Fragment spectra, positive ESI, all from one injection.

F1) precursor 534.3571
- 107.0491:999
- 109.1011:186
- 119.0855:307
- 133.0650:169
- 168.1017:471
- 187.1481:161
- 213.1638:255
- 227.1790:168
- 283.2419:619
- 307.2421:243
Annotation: Level 4: C34H48NO4+. Retention 8.0 min.
Fragment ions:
  307.2421 C23H31+
  283.2419 C21H31+
  227.1790 C17H23+
  213.1638 C16H21+
  187.1481 C14H19+
  168.1017 C9H14NO2+
  133.0650 C9H9O+
  119.0855 C9H11+
  109.1011 C8H13+
  107.0491 C7H7O+

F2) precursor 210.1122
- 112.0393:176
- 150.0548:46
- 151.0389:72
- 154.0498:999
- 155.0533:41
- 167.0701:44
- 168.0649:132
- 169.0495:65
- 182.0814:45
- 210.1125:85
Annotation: The ion is C11H16NO3+. Retention 8.0 min.
Fragment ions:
  210.1125 precursor
  182.0814 C9H12NO3+
  168.0649 C8H10NO3+
  167.0701 C9H11O3+
  154.0498 C7H8NO3+
  151.0389 C8H7O3+
  150.0548 C8H8NO2+
  112.0393 C5H6NO2+

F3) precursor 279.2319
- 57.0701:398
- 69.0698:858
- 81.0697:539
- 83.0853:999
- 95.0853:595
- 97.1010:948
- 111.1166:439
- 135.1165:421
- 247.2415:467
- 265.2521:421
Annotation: The ion is C18H31O2+. Retention 8.1 min.
Fragment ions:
  135.1165 C10H15+
  111.1166 C8H15+
  97.1010 C7H13+
  95.0853 C7H11+
  83.0853 C6H11+
  81.0697 C6H9+
  69.0698 C5H9+
  57.0701 C4H9+

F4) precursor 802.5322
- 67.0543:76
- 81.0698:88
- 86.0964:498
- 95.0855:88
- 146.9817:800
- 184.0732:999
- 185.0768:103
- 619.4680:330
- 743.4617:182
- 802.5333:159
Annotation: The ion is C44H78NNaO8P+. Class: Glycerophospholipids. Retention 8.1 min.
Fragment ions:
  802.5333 precursor
  743.4617 C41H69NaO8P+
  146.9817 C2H5NaO4P+
  95.0855 C7H11+
  86.0964 C5H12N+
  81.0698 C6H9+
  67.0543 C5H7+

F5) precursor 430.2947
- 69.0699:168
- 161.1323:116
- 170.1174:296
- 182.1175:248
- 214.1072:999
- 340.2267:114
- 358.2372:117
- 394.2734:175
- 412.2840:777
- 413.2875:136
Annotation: [M+H]+ of C26H39NO4; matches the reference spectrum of CCC(C)c1c(O)c(C(=O)C2C3C(C)CC(C)CC3C=CC2C2(C)OC2C)c(O)n1C. Retention 8.1 min.
Fragment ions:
  412.2840 C26H38NO3+
  394.2734 C26H36NO2+
  358.2372 C22H32NO3+ (piece *C1C=CC2CC(C)CC(C)C2C1C(=O)c1c(O)c(C(C)CC)n(C)c1O)
  340.2267 C22H30NO2+
  214.1072 C10H16NO4+
  182.1175 C10H16NO2+
  170.1174 C9H16NO2+ (piece *c1c(O)c(C(C)CC)n(C)c1O)
  161.1323 C12H17+
  69.0699 C5H9+

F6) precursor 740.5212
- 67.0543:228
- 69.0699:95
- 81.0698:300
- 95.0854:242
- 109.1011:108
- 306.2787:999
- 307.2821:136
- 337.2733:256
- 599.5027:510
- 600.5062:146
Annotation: Fragments are those of a phosphatidylethanolamine. Mass fits PE 36:4, C41H74NO8P, as [M+H]+. Retention 8.3 min.
Fragment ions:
  599.5027 C39H67O4+
  337.2733 C21H37O3+
  306.2787 C20H36NO+
  109.1011 C8H13+
  95.0854 C7H11+
  81.0698 C6H9+
  69.0699 C5H9+
  67.0543 C5H7+

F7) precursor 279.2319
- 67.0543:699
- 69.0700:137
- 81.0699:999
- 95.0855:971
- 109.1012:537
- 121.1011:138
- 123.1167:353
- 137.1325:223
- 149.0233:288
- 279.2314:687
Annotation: The ion is C18H31O2+. Retention 8.2 min.
Fragment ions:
  279.2314 precursor
  137.1325 C10H17+
  123.1167 C9H15+
  121.1011 C9H13+
  109.1012 C8H13+
  95.0855 C7H11+
  81.0699 C6H9+
  69.0700 C5H9+
  67.0543 C5H7+

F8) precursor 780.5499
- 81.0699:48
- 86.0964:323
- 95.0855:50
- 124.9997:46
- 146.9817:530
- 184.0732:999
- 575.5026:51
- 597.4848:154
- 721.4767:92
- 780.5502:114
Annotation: The ion is C42H80NNaO8P+. Class: Glycerophospholipids. Retention 8.1 min.
Fragment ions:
  780.5502 precursor
  721.4767 C39H71NaO8P+
  146.9817 C2H5NaO4P+
  95.0855 C7H11+
  86.0964 C5H12N+
  81.0699 C6H9+

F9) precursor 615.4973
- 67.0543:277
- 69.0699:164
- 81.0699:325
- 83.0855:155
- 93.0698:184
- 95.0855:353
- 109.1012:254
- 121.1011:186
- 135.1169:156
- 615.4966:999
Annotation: The ion is C39H67O5+. Class: Glycerolipids. Retention 8.0 min.
Fragment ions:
  615.4966 precursor
  135.1169 C10H15+
  121.1011 C9H13+
  109.1012 C8H13+
  95.0855 C7H11+
  93.0698 C7H9+
  83.0855 C6H11+
  81.0699 C6H9+
  69.0699 C5H9+
  67.0543 C5H7+

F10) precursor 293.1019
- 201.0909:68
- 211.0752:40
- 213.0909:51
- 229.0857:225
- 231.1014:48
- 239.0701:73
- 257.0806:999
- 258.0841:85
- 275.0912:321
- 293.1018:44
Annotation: [M+H]+ of Altenuene (C15H16O6); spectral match. COc1cc(O)c2c(c1)C1=CC(O)C(O)CC1(C)OC2=O. Belongs to Benzopyrans. Retention 8.1 min.
Fragment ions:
  293.1018 precursor
  275.0912 C15H15O5+
  257.0806 C15H13O4+
  239.0701 C15H11O3+
  231.1014 C14H15O3+
  229.0857 C14H13O3+
  213.0909 C14H13O2+
  211.0752 C14H11O2+
  201.0909 C13H13O2+

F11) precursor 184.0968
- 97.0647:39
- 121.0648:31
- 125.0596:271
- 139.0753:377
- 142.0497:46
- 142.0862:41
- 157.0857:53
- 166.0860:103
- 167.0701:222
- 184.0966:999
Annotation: The ion is C9H14NO3+. Possibly formed in the source. Retention 8.3 min.
Fragment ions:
  184.0966 precursor
  167.0701 C9H11O3+
  166.0860 C9H12NO2+
  157.0857 C8H13O3+
  142.0862 C7H12NO2+
  142.0497 C6H8NO3+
  139.0753 C8H11O2+
  125.0596 C7H9O2+
  121.0648 C8H9O+
  97.0647 C6H9O+

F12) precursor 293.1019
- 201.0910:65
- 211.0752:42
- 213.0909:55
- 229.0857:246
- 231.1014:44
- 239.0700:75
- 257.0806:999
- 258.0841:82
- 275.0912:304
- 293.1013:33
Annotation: Putatively Altenuene (C15H16O6, [M+H]+): COc1cc(O)c2c(c1)C1=CC(O)C(O)CC1(C)OC2=O. Class: Organoheterocyclic compounds > Benzopyrans. Retention 8.2 min.
Fragment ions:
  293.1013 precursor
  275.0912 C15H15O5+
  257.0806 C15H13O4+
  239.0700 C15H11O3+
  231.1014 C14H15O3+
  229.0857 C14H13O3+
  213.0909 C14H13O2+
  211.0752 C14H11O2+
  201.0910 C13H13O2+

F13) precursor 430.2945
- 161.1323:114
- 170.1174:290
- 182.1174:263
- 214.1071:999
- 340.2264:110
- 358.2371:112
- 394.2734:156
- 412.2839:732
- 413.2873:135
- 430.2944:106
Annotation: Level 2: C26H39NO4 | [M+H]+ | CCC(C)c1c(O)c(C(=O)C2C3C(C)CC(C)CC3C=CC2C2(C)OC2C)c(O)n1C. Retention 8.3 min.
Fragment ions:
  430.2944 precursor
  412.2839 C26H38NO3+
  394.2734 C26H36NO2+
  358.2371 C22H32NO3+ (piece *C1C=CC2CC(C)CC(C)C2C1C(=O)c1c(O)c(C(C)CC)n(C)c1O)
  340.2264 C22H30NO2+
  214.1071 C10H16NO4+
  182.1174 C10H16NO2+
  170.1174 C9H16NO2+ (piece *c1c(O)c(C(C)CC)n(C)c1O)
  161.1323 C12H17+

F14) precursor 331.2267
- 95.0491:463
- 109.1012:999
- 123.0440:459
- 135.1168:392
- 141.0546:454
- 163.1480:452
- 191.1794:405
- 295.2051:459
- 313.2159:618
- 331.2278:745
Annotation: The ion is C21H31O3+. Class: Prenol lipids. Retention 8.1 min.
Fragment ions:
  331.2278 precursor
  313.2159 C21H29O2+
  295.2051 C21H27O+
  191.1794 C14H23+
  163.1480 C12H19+
  141.0546 C7H9O3+
  135.1168 C10H15+
  123.0440 C7H7O2+
  109.1012 C8H13+
  95.0491 C6H7O+

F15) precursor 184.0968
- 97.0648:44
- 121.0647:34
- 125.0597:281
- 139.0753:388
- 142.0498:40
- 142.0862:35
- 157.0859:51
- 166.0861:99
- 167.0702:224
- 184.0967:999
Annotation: Likely formula C9H13NO3 ([M+H]+, ion C9H14NO3+). Retention 8.1 min.
Structure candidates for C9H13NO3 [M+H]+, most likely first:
  3-Aipta, CC(=O)C1=C(O)C(C(C)C)NC1=O, p=0.15
  none of these, p=0.85
Fragment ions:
  184.0967 precursor
  167.0702 C9H11O3+
  166.0861 C9H12NO2+
  157.0859 C8H13O3+
  142.0862 C7H12NO2+
  142.0498 C6H8NO3+
  139.0753 C8H11O2+
  125.0597 C7H9O2+
  121.0647 C8H9O+
  97.0648 C6H9O+

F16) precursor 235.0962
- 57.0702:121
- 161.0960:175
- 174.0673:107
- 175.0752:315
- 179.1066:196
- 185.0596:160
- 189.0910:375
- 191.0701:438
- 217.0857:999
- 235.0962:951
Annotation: Likely formula C13H14O4 ([M+H]+, ion C13H15O4+). Retention 8.2 min.
Fragment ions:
  235.0962 precursor
  217.0857 C13H13O3+
  191.0701 C11H11O3+
  189.0910 C12H13O2+
  185.0596 C12H9O2+
  179.1066 C11H15O2+
  175.0752 C11H11O2+
  174.0673 C11H10O2+•
  161.0960 C11H13O+
  57.0702 C4H9+

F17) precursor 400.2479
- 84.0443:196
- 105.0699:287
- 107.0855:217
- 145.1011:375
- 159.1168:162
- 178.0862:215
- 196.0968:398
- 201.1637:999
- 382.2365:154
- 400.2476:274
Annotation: C24H33NO4, [M+H]+: Altersetin or an isomer (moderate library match). CC=CC=CC1C=CC2CC(C)CCC2C1(C)C(O)=C1C(=O)C(C(C)O)N=C1O The spectrum does not separate it from CC=CC=CC1C=CC2CC(C)CCC2C1(C)C(=O)c1c(O)[nH]c(C(C)O)c1O. Class: Organoheterocyclic compounds / Pyrrolines. Retention 8.3 min.
Fragment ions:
  400.2476 precursor
  382.2365 C24H32NO3+
  201.1637 C15H21+
  196.0968 C10H14NO3+
  178.0862 C10H12NO2+
  159.1168 C12H15+
  145.1011 C11H13+
  107.0855 C8H11+
  105.0699 C8H9+
  84.0443 C4H6NO+

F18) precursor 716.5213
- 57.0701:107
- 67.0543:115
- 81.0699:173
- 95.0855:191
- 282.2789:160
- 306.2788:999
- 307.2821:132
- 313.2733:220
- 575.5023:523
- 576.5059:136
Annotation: Level 3: PE 34:2 | C39H74NO8P | [M+H]+. Retention 8.2 min.
Fragment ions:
  575.5023 C37H67O4+
  313.2733 C19H37O3+
  306.2788 C20H36NO+
  282.2789 C18H36NO+
  95.0855 C7H11+
  81.0699 C6H9+
  67.0543 C5H7+
  57.0701 C4H9+

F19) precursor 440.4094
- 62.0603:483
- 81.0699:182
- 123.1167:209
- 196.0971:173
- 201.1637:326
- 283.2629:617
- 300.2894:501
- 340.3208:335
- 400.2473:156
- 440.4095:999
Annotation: Likely formula C27H53NO3 ([M+H]+, ion C27H54NO3+). Retention 8.0 min.
Structure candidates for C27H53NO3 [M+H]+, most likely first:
  CCCCCCCCCCCCCCCC(=O)OCCN1C(C)(C)CC(O)CC1(C)C (in silico), p=0.11
  none of these, p=0.89
Fragment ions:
  440.4095 precursor
  340.3208 C21H42NO2+
  300.2894 C18H38NO2+
  283.2629 C18H35O2+
  201.1637 C15H21+
  123.1167 C9H15+
  81.0699 C6H9+
  62.0603 C2H8NO+

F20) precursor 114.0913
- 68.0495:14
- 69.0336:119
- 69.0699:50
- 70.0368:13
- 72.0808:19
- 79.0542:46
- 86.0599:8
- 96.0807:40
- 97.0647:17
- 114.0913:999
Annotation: The ion is C6H12NO+. Retention 8.2 min.
Fragment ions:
  114.0913 precursor
  97.0647 C6H9O+
  96.0807 C6H10N+
  86.0599 C4H8NO+
  79.0542 C6H7+
  72.0808 C4H10N+
  69.0699 C5H9+
  69.0336 C4H5O+
  68.0495 C4H6N+

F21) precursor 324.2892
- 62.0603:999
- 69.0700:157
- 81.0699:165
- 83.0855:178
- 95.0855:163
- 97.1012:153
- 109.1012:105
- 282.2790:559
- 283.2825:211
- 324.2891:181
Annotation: Level 3: NAE 18:2 | C20H37NO2 | [M+H]+. Retention 8.0 min.
Fragment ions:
  324.2891 precursor
  282.2790 C18H36NO+
  109.1012 C8H13+
  97.1012 C7H13+
  95.0855 C7H11+
  83.0855 C6H11+
  81.0699 C6H9+
  69.0700 C5H9+
  62.0603 C2H8NO+

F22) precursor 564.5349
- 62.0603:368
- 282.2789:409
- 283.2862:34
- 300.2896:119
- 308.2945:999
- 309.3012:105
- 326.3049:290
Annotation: Likely formula C36H69NO3 ([M+H]+, ion C36H70NO3+). Class: Fatty Acyls. Retention 8.2 min.
Structure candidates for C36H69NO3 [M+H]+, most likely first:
  N-hexadecanoyl-N-(2-hydroxyethyl)octadec-9-enamide, CCCCCCCCC=CCCCCCCCC(=O)N(CCO)C(=O)CCCCCCCCCCCCCCC, p=0.19
  CCCCCCCCC=CCCCCCCCC(=O)NCCOC(=O)CCCCCCCCCCCCCCC (in silico), p=0.10
  CCCCCCCCC=CCCCCCCCC(=O)OCCNC(=O)CCCCCCCCCCCCCCC (in silico), p=0.07
  none of these, p=0.64
Fragment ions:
  326.3049 C20H40NO2+
  308.2945 C20H38NO+
  300.2896 C18H38NO2+
  282.2789 C18H36NO+
  62.0603 C2H8NO+

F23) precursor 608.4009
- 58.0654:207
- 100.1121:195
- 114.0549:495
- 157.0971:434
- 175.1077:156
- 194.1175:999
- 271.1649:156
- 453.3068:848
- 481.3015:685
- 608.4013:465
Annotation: Likely formula C31H53N5O7 ([M+H]+, ion C31H54N5O7+). Class: Peptidomimetics. Retention 8.2 min.
Structure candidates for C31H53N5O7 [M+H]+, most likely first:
  CCC(C)C1NC(=O)C2CCCN2C(=O)C(C(C)CC)OC(=O)CCNC(=O)C(C)N(C)C(=O)C(C(C)CC)N(C)C1=O, p=0.07
  CCC(C)C1N=C(O)C2CCCN2C(=O)C(CC(C)C)OC(=O)CCN=C(O)C(C)N(C)C(=O)C(C(C)CC)N(C)C1=O, p=0.06
  none of these, p=0.87
Fragment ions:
  608.4013 precursor
  481.3015 C24H41N4O6+
  453.3068 C23H41N4O5+
  271.1649 C13H23N2O4+
  194.1175 C11H16NO2+
  175.1077 C7H15N2O3+
  157.0971 C7H13N2O2+
  114.0549 C5H8NO2+
  100.1121 C6H14N+
  58.0654 C3H8N+

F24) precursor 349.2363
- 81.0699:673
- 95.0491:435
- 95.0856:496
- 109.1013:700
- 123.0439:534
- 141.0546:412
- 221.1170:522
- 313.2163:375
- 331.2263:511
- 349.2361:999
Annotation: The ion is C21H33O4+. Class: Prenol lipids. Retention 8.0 min.
Fragment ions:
  349.2361 precursor
  331.2263 C21H31O3+
  313.2163 C21H29O2+
  221.1170 C13H17O3+
  141.0546 C7H9O3+
  123.0439 C7H7O2+
  109.1013 C8H13+
  95.0856 C7H11+
  95.0491 C6H7O+
  81.0699 C6H9+

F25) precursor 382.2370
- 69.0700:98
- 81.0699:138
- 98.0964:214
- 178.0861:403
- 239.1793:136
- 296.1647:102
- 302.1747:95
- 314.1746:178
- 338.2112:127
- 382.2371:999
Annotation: The ion is C24H32NO3+. Retention 8.2 min.
Structure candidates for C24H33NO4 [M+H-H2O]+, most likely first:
  CC=CC=CC1C=CC2CC(C)CCC2C1(C)C(=O)c1c(O)[nH]c(C(C)O)c1O, p=0.11
  none of these, p=0.89
Fragment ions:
  382.2371 precursor
  338.2112 C22H28NO2+
  314.1746 C19H24NO3+
  302.1747 C18H24NO3+
  296.1647 C19H22NO2+
  239.1793 C18H23+
  178.0861 C10H12NO2+
  98.0964 C6H12N+
  81.0699 C6H9+
  69.0700 C5H9+

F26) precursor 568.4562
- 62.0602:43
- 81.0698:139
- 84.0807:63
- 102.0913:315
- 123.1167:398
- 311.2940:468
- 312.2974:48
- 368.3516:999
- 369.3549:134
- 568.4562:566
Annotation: Likely formula C33H61NO6 ([M+H]+, ion C33H62NO6+). Class: Fatty Acyls. Retention 8.1 min.
Structure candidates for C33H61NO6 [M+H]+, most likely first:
  CCCCCCCCCCCCCCCCCC(=O)OCCN1C(C)(C)CC(OC(=O)CCC(=O)O)CC1(C)C (in silico), p=0.22
  none of these, p=0.78
Fragment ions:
  568.4562 precursor
  368.3516 C23H46NO2+
  311.2940 C20H39O2+
  123.1167 C9H15+
  102.0913 C5H12NO+
  84.0807 C5H10N+
  81.0698 C6H9+
  62.0602 C2H8NO+

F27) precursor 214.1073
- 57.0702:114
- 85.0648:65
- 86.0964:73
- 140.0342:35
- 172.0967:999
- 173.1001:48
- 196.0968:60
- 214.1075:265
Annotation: The ion is C10H16NO4+. Retention 8.1 min.
Fragment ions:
  214.1075 precursor
  196.0968 C10H14NO3+
  172.0967 C8H14NO3+
  86.0964 C5H12N+
  85.0648 C5H9O+
  57.0702 C4H9+

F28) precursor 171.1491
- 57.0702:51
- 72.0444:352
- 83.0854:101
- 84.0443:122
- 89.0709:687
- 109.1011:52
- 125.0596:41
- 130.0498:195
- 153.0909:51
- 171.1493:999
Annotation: Likely formula C9H18N2O ([M+H]+, ion C9H19N2O+). Retention 8.2 min.
Structure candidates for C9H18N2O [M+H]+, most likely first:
  3-Cyclohexyl-1,1-dimethylurea, CN(C)C(=O)NC1CCCCC1, p=0.14
  none of these, p=0.86
Fragment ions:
  171.1493 precursor
  109.1011 C8H13+
  89.0709 C3H9N2O+
  84.0443 C4H6NO+
  83.0854 C6H11+
  72.0444 C3H6NO+
  57.0702 C4H9+

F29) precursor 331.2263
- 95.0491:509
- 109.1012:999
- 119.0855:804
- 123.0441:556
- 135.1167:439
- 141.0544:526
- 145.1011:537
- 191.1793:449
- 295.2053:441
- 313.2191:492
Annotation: The ion is C21H31O3+. Class: Prenol lipids. Retention 8.3 min.
Fragment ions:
  295.2053 C21H27O+
  191.1793 C14H23+
  145.1011 C11H13+
  141.0544 C7H9O3+
  135.1167 C10H15+
  123.0441 C7H7O2+
  119.0855 C9H11+
  109.1012 C8H13+
  95.0491 C6H7O+

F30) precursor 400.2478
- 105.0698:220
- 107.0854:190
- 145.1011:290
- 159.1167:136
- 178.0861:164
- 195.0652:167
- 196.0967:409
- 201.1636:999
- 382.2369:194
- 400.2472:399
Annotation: Tentative: Altersetin (C24H33NO4, [M+H]+), C1CC(C)CC2C=CC(C=CC=CC)C(C)(C(O)=C3C(=O)C(C(C)O)N=C3O)C12, or a close isomer. Ambiguous: CC=CC=CC1C=CC2CC(C)CCC2C1(C)C(=O)c1c(O)[nH]c(C(C)O)c1O fits too. Belongs to Pyrrolines. Retention 8.1 min.
Fragment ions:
  400.2472 precursor
  382.2369 C24H32NO3+
  201.1636 C15H21+
  196.0967 C10H14NO3+
  178.0861 C10H12NO2+
  159.1167 C12H15+
  145.1011 C11H13+
  107.0854 C8H11+
  105.0698 C8H9+

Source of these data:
Acquired on: Q Exactive
Run type: blank
Method: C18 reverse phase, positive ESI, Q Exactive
Title: Chemical and Genetic Fungal Diversity
Keywords: LCMS, ALTERNARIA
